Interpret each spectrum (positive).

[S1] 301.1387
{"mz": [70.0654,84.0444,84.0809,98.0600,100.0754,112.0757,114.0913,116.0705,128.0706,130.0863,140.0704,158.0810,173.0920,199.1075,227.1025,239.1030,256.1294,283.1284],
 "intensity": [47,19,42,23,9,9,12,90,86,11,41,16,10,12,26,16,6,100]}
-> Ion C13H21N2O6+, likely [M+H]+ of C13H20N2O6; structure open. Retention time: 28 s.
Peak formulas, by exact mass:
- 70.0654 C4H8N+
- 84.0444 C4H6NO+
- 84.0809 C5H10N+
- 98.0600 C5H8NO+
- 100.0754 C5H10NO+
- 112.0757 C6H10NO+
- 114.0913 C6H12NO+
- 116.0705 C5H10NO2+
- 128.0706 C6H10NO2+
- 130.0863 C6H12NO2+
- 140.0704 C7H10NO2+
- 158.0810 C7H12NO3+
- 173.0920 C7H13N2O3+
- 199.1075 C9H15N2O3+
- 227.1025 C10H15N2O4+
- 239.1030 C11H15N2O4+
- 283.1284 C13H19N2O5+

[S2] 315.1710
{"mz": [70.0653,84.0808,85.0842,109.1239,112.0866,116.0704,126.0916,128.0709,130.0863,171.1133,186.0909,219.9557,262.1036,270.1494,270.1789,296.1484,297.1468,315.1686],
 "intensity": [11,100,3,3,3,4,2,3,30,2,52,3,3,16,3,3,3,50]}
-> The ion is C18H23N2O3+. Retention time: 29 s.
Peak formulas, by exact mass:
- 70.0653 C4H8N+
- 84.0808 C5H10N+
- 116.0704 C5H10NO2+
- 130.0863 C6H12NO2+
- 186.0909 C12H12NO+
- 270.1494 C17H20NO2+
- 315.1686 C18H23N2O3+ precursor

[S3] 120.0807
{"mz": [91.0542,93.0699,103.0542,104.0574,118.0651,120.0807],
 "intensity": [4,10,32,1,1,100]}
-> The ion is C8H10N+. May be an in-source fragment. Retention time: 29 s.
Peak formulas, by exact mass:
- 91.0542 C7H7+
- 93.0699 C7H9+
- 103.0542 C8H7+
- 120.0807 C8H10N+ precursor

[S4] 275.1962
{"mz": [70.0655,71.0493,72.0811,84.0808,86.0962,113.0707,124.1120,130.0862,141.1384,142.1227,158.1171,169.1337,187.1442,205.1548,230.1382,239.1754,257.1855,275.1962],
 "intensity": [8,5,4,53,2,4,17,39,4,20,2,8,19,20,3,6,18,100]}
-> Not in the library, but it fragments like a known compound (CC(=O)NC(CCCCNC(C)CO)C(=O)O) offset by +28.0313 = +C2H4. Formula C13H26N2O4, [M+H]+. The link is tentative. Retention time: 30 s.
Peak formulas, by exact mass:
- 84.0808 C5H10N+
- 86.0962 C5H12N+
- 124.1120 C8H14N+
- 130.0862 C6H12NO2+
- 141.1384 C8H17N2+
- 142.1227 C8H16NO+
- 158.1171 C8H16NO2+
- 169.1337 C9H17N2O+
- 187.1442 C9H19N2O2+
- 205.1548 C9H21N2O3+
- 239.1754 C13H23N2O2+
- 257.1855 C13H25N2O3+
- 275.1962 C13H27N2O4+ precursor

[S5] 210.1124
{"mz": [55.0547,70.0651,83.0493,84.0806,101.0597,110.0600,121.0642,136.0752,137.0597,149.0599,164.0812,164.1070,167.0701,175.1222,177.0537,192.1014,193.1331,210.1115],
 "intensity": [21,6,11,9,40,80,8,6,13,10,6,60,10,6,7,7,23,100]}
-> The ion is C11H16NO3+. Retention time: 30 s.
Peak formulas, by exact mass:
- 55.0547 C4H7+
- 70.0651 C4H8N+
- 83.0493 C5H7O+
- 84.0806 C5H10N+
- 101.0597 C5H9O2+
- 110.0600 C6H8NO+
- 121.0642 C8H9O+
- 136.0752 C8H10NO+
- 137.0597 C8H9O2+
- 149.0599 C9H9O2+
- 164.1070 C10H14NO+
- 167.0701 C9H11O3+
- 192.1014 C11H14NO2+
- 210.1115 C11H16NO3+ precursor
Candidates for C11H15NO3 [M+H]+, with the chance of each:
- 5-(4-methyl-2-oxo-1-pyridinyl)pentanoic acid, Cc1ccn(CCCCC(=O)O)c(=O)c1: 6%
- 5-(3-methyl-2-oxo-1-pyridinyl)pentanoic acid, Cc1cccn(CCCCC(=O)O)c1=O: 4%
- not listed: 90%

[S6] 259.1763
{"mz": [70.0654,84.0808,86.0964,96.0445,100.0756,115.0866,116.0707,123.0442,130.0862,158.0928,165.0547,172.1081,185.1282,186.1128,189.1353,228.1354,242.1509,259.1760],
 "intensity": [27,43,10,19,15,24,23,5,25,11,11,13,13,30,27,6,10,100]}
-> Ion C11H23N4O3+, likely [M+H]+ of C11H22N4O3; structure open. Retention time: 31 s.
Peak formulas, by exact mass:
- 70.0654 C4H8N+
- 84.0808 C5H10N+
- 86.0964 C5H12N+
- 96.0445 C5H6NO+
- 100.0756 C5H10NO+
- 115.0866 C5H11N2O+
- 116.0707 C5H10NO2+
- 123.0442 C7H7O2+
- 130.0862 C6H12NO2+
- 158.0928 C6H12N3O2+
- 172.1081 C7H14N3O2+
- 185.1282 C9H17N2O2+
- 186.1128 C9H16NO3+
- 189.1353 C7H17N4O2+
- 259.1760 C11H23N4O3+ precursor
Candidates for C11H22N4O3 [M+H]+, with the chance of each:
- CCCC(=O)NC(CCCNC(N)=NC)C(=O)O (in silico): 17%
- not listed: 83%

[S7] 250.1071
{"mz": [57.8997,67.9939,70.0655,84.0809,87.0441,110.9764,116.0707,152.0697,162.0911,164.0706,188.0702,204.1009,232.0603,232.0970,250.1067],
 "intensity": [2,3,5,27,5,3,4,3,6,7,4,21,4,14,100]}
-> The ion is C13H16NO4+. Retention time: 31 s.
Peak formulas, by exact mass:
- 70.0655 C4H8N+
- 84.0809 C5H10N+
- 87.0441 C4H7O2+
- 116.0707 C5H10NO2+
- 152.0697 C8H10NO2+
- 162.0911 C10H12NO+
- 164.0706 C9H10NO2+
- 188.0702 C11H10NO2+
- 204.1009 C12H14NO2+
- 232.0970 C13H14NO3+
- 250.1067 C13H16NO4+ precursor

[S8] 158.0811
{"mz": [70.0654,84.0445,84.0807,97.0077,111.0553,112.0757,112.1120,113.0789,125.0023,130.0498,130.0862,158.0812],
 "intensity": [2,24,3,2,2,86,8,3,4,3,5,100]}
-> The ion is C7H12NO3+. Likely class: Carboxylic acids and derivatives. Retention time: 32 s.
Peak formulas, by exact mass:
- 84.0445 C4H6NO+
- 112.0757 C6H10NO+
- 130.0862 C6H12NO2+
- 158.0812 C7H12NO3+ precursor
Candidates, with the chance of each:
- 2-(ethylamino)pentanedioic acid, CCNC(CCC(=O)O)C(=O)O as [M+H-H2O]+: 10%
- 1-ethyl-5-oxopyrrolidine-2-carboxylic acid, CCN1C(=O)CCC1C(=O)O as [M+H]+: 6%
- not listed: 84%

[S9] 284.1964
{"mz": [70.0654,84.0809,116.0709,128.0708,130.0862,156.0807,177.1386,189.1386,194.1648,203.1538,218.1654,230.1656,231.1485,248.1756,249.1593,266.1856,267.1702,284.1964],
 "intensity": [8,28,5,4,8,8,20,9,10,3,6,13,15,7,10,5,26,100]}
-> Best ion formula, uncertain: C14H26N3O3+. Retention time: 32 s.
Peak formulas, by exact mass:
- 70.0654 C4H8N+
- 84.0809 C5H10N+
- 116.0709 C5H10NO2+
- 128.0708 C6H10NO2+
- 130.0862 C6H12NO2+
- 156.0807 C11H10N+
- 177.1386 C11H17N2+
- 189.1386 C12H17N2+
- 194.1648 C11H20N3+
- 203.1538 C13H19N2+
- 218.1654 C13H20N3+
- 230.1656 C14H20N3+
- 231.1485 C14H19N2O+
- 248.1756 C14H22N3O+
- 249.1593 C14H21N2O2+
- 266.1856 C14H24N3O2+
- 267.1702 C14H23N2O3+
- 284.1964 C14H26N3O3+ precursor

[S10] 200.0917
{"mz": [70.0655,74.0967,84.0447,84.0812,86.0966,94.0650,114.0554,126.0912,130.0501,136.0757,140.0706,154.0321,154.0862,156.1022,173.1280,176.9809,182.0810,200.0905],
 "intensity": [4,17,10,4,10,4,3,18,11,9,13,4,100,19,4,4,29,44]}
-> The ion is C9H14NO4+. Likely class: Carboxylic acids and derivatives. Retention time: 34 s.
Peak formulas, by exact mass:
- 70.0655 C4H8N+
- 84.0447 C4H6NO+
- 86.0966 C5H12N+
- 94.0650 C6H8N+
- 126.0912 C7H12NO+
- 130.0501 C5H8NO3+
- 136.0757 C8H10NO+
- 140.0706 C7H10NO2+
- 154.0862 C8H12NO2+
- 156.1022 C8H14NO2+
- 182.0810 C9H12NO3+
- 200.0905 C9H14NO4+ precursor

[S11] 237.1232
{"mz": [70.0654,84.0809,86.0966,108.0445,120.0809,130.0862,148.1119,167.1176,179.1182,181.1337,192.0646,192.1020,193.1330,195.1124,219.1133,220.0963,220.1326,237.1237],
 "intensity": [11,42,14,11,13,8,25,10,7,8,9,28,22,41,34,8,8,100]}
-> The ion is C12H17N2O3+. Retention time: 35 s.
Peak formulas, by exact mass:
- 70.0654 C4H8N+
- 84.0809 C5H10N+
- 86.0966 C5H12N+
- 108.0445 C6H6NO+
- 120.0809 C8H10N+
- 130.0862 C6H12NO2+
- 148.1119 C10H14N+
- 167.1176 C9H15N2O+
- 179.1182 C10H15N2O+
- 181.1337 C10H17N2O+
- 192.0646 C10H10NO3+
- 192.1020 C11H14NO2+
- 193.1330 C11H17N2O+
- 195.1124 C10H15N2O2+
- 219.1133 C12H15N2O2+
- 220.0963 C12H14NO3+
- 237.1237 C12H17N2O3+ precursor

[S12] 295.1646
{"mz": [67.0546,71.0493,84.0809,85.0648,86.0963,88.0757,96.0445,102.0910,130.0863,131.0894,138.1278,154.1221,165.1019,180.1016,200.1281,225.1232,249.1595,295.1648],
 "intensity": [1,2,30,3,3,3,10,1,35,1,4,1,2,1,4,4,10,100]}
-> The ion is C15H23N2O4+. Retention time: 36 s.
Peak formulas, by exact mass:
- 71.0493 C4H7O+
- 84.0809 C5H10N+
- 85.0648 C5H9O+
- 86.0963 C5H12N+
- 88.0757 C4H10NO+
- 96.0445 C5H6NO+
- 130.0863 C6H12NO2+
- 138.1278 C9H16N+
- 165.1019 C9H13N2O+
- 200.1281 C10H18NO3+
- 225.1232 C11H17N2O3+
- 249.1595 C14H21N2O2+
- 295.1648 C15H23N2O4+ precursor

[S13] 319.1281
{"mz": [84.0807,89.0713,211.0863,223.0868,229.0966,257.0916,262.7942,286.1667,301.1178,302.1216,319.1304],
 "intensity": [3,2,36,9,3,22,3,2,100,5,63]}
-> Best ion formula, uncertain: C16H19N2O5+. Retention time: 37 s.
Peak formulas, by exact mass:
- 211.0863 C13H11N2O+
- 223.0868 C14H11N2O+
- 257.0916 C14H13N2O3+
- 301.1178 C16H17N2O4+
- 319.1304 C16H19N2O5+ precursor
Candidates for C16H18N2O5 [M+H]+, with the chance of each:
- OCc1cc2c([nH]c3ccccc32)c(C(O)C(O)C(O)CO)n1: 6%
- 1-(1H-perimidin-2-yl)pentane-1,2,3,4,5-pentol, OCC(O)C(O)C(O)C(O)C1=Nc2cccc3cccc(c23)N1: 5%
- not listed: 89%

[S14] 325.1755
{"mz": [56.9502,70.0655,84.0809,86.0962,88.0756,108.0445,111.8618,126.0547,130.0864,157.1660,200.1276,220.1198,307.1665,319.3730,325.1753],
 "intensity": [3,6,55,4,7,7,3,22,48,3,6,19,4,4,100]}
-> Best ion formula, uncertain: C16H25N2O5+. Retention time: 38 s.
Peak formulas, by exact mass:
- 70.0655 C4H8N+
- 84.0809 C5H10N+
- 86.0962 C5H12N+
- 88.0756 C4H10NO+
- 108.0445 C6H6NO+
- 126.0547 C6H8NO2+
- 130.0864 C6H12NO2+
- 200.1276 C10H18NO3+
- 220.1198 C12H16N2O2+•
- 325.1753 C16H25N2O5+ precursor

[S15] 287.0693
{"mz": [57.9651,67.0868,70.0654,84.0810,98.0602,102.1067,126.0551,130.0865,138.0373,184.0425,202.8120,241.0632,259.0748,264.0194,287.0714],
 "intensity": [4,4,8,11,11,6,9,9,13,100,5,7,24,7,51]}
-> Unassigned. Retention time: 39 s.

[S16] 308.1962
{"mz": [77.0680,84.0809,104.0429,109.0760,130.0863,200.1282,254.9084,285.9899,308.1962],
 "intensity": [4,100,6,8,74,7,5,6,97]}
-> Best ion formula, uncertain: C16H26N3O3+. Retention time: 39 s.
Peak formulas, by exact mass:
- 84.0809 C5H10N+
- 109.0760 C6H9N2+
- 130.0863 C6H12NO2+
- 200.1282 C10H18NO3+
- 308.1962 C16H26N3O3+ precursor

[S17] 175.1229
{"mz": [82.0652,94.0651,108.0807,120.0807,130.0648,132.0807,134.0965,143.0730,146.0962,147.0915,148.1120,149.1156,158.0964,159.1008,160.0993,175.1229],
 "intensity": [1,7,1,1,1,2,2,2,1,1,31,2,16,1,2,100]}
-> The ion is C11H15N2+. Retention time: 41 s.
Peak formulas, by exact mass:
- 94.0651 C6H8N+
- 132.0807 C9H10N+
- 134.0965 C9H12N+
- 148.1120 C10H14N+
- 158.0964 C11H12N+
- 175.1229 C11H15N2+ precursor

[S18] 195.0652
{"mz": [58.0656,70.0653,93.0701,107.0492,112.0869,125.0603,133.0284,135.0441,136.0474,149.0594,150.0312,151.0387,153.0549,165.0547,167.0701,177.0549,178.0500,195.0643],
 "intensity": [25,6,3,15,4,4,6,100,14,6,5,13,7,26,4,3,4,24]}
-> The ion is C10H11O4+. Retention time: 50 s.
Peak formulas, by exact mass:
- 107.0492 C7H7O+
- 133.0284 C8H5O2+
- 135.0441 C8H7O2+
- 149.0594 C9H9O2+
- 151.0387 C8H7O3+
- 153.0549 C8H9O3+
- 165.0547 C9H9O3+
- 195.0643 C10H11O4+ precursor

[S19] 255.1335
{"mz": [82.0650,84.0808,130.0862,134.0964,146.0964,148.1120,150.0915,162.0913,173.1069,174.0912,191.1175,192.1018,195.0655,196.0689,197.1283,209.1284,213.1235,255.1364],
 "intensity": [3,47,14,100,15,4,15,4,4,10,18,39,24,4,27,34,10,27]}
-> Ion C12H19N2O4+, likely [M+H]+ of C12H18N2O4; structure open. Retention time: 52 s.
Peak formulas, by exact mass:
- 84.0808 C5H10N+
- 130.0862 C6H12NO2+
- 134.0964 C9H12N+
- 146.0964 C10H12N+
- 148.1120 C10H14N+
- 150.0915 C9H12NO+
- 174.0912 C11H12NO+
- 191.1175 C11H15N2O+
- 192.1018 C11H14NO2+
- 195.0655 C10H11O4+
- 197.1283 C10H17N2O2+
- 209.1284 C11H17N2O2+
- 213.1235 C10H17N2O3+
- 255.1364 C12H19N2O4+ precursor
Candidates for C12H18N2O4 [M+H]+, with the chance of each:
- pyrraline, NC(CCCCn1c(C=O)ccc1CO)C(=O)O: 9%
- NC(CCCCn1cccc1C(=O)CO)C(=O)O (in silico): 5%
- not listed: 86%

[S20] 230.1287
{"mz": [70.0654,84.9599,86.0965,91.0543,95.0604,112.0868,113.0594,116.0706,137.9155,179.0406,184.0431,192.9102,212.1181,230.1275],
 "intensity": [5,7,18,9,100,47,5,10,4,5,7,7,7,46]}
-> Level 3: related to FA 9:4 amide of histamine, with -CH2 (-14.0157 Da). Ion C13H16N3O+, neutral C13H15N3O. Reads as one CH2 fewer (demethylated form or lower homolog). The link is tentative. Retention time: 57 s.
Peak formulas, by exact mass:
- 70.0654 C4H8N+
- 86.0965 C5H12N+
- 91.0543 C7H7+
- 95.0604 C5H7N2+
- 112.0868 C5H10N3+
- 212.1181 C13H14N3+
- 230.1275 C13H16N3O+ precursor

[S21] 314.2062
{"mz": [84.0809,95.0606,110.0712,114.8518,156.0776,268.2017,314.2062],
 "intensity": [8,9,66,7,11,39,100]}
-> The ion is C15H28N3O4+. Retention time: 58 s.
Peak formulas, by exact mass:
- 84.0809 C5H10N+
- 95.0606 C5H7N2+
- 110.0712 C5H8N3+
- 268.2017 C14H26N3O2+
- 314.2062 C15H28N3O4+ precursor

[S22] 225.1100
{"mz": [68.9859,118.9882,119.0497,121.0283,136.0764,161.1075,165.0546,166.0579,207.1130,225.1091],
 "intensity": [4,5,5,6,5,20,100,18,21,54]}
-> Unassigned. Retention time: 60 s.

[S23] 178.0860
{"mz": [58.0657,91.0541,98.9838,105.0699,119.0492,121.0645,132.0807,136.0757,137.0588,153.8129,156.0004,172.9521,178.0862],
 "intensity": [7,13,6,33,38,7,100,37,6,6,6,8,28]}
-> Ion C10H12NO2+, likely [M+H]+ of C10H11NO2; structure open. Retention time: 66 s.
Peak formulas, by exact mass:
- 58.0657 C3H8N+
- 91.0541 C7H7+
- 105.0699 C8H9+
- 119.0492 C8H7O+
- 121.0645 C8H9O+
- 132.0807 C9H10N+
- 136.0757 C8H10NO+
- 137.0588 C8H9O2+
- 178.0862 C10H12NO2+ precursor
Candidates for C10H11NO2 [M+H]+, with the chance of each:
- 1,2,3,4-Tetrahydroisoquinoline-3-carboxylic acid, O=C(O)C1Cc2ccccc2CN1: 34%
- [(3S)-1,2,3,4-tetrahydroisoquinolin-3-yl] formate, O=COC1Cc2ccccc2CN1: 3%
- not listed: 63%

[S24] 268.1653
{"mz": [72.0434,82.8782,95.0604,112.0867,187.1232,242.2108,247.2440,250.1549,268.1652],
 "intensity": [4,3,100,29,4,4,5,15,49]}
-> Ion C13H22N3O3+, likely [M+H]+ of C13H21N3O3; structure open. Likely class: Fatty Acyls. Retention time: 67 s.
Peak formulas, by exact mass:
- 95.0604 C5H7N2+
- 112.0867 C5H10N3+
- 250.1549 C13H20N3O2+
- 268.1652 C13H22N3O3+ precursor
Candidates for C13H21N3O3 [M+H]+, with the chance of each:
- O=C(O)CCCCCCC(=O)NCCc1cnc[nH]1 (in silico): 18%
- not listed: 82%

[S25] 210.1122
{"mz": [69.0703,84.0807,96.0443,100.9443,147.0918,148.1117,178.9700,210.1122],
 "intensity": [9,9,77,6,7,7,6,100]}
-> Ion C11H16NO3+, likely [M+H]+ of C11H15NO3; structure open. Retention time: 71 s.
Peak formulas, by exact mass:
- 69.0703 C5H9+
- 84.0807 C5H10N+
- 96.0443 C5H6NO+
- 148.1117 C10H14N+
- 210.1122 C11H16NO3+ precursor

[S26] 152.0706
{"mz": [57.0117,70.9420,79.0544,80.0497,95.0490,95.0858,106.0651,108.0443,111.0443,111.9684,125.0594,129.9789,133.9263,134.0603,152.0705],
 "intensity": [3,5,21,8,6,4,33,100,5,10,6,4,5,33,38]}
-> The ion is C8H10NO2+. Retention time: 78 s.
Peak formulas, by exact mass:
- 79.0544 C6H7+
- 80.0497 C5H6N+
- 95.0490 C6H7O+
- 106.0651 C7H8N+
- 108.0443 C6H6NO+
- 111.0443 C6H7O2+
- 125.0594 C7H9O2+
- 134.0603 C8H8NO+
- 152.0705 C8H10NO2+ precursor

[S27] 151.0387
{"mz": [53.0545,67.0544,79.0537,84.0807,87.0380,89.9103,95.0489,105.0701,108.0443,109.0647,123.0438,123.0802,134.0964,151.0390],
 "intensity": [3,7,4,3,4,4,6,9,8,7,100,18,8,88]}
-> The ion is C8H7O3+. Retention time: 86 s.
Peak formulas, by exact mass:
- 67.0544 C5H7+
- 95.0489 C6H7O+
- 123.0438 C7H7O2+
- 151.0390 C8H7O3+ precursor
Candidates, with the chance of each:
- 2,6-bis(hydroxymethyl)cyclohexa-2,5-diene-1,4-dione, O=C1C=C(CO)C(=O)C(CO)=C1 as [M+H-H2O]+: 7%
- 4-methyl-3,6-dioxocyclohexa-1,4-diene-1-carbaldehyde, CC1=CC(=O)C(C=O)=CC1=O as [M+H]+: 4%
- 3,5-dihydroxy-4,6-dimethylcyclohexa-3,5-diene-1,2-dione, CC1=C(O)C(=O)C(=O)C(C)=C1O as [M+H-H2O]+: 3%
- not listed: 86%

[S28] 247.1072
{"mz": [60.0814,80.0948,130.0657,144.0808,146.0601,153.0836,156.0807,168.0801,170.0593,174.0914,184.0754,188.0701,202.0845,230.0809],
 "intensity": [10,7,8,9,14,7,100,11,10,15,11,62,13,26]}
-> Ion C13H15N2O3+, likely [M+H]+ of C13H14N2O3; structure open. Retention time: 87 s.
Peak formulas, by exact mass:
- 60.0814 C3H10N+
- 130.0657 C9H8N+
- 144.0808 C10H10N+
- 146.0601 C9H8NO+
- 156.0807 C11H10N+
- 168.0801 C12H10N+
- 170.0593 C11H8NO+
- 174.0914 C11H12NO+
- 184.0754 C12H10NO+
- 188.0701 C11H10NO2+
- 230.0809 C13H12NO3+

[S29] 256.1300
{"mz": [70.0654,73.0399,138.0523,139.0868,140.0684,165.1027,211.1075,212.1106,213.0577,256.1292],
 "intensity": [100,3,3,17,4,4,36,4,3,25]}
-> The ion is C11H18N3O4+. Retention time: 93 s.
Peak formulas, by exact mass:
- 70.0654 C4H8N+
- 139.0868 C7H11N2O+
- 211.1075 C10H15N2O3+
- 256.1292 C11H18N3O4+ precursor

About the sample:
Organism or sample type: Homo sapiens
Mass spectrometer: Q Exactive
Material: stool
Time: visit 2
Extract: ethanol-water (9:1)
Method: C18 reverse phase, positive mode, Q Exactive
Treatment: baseline (normal sleep)
Dataset: ONR Primary - Stool
Keywords: metabolomics, GNPS, Humans, Sleep
Repository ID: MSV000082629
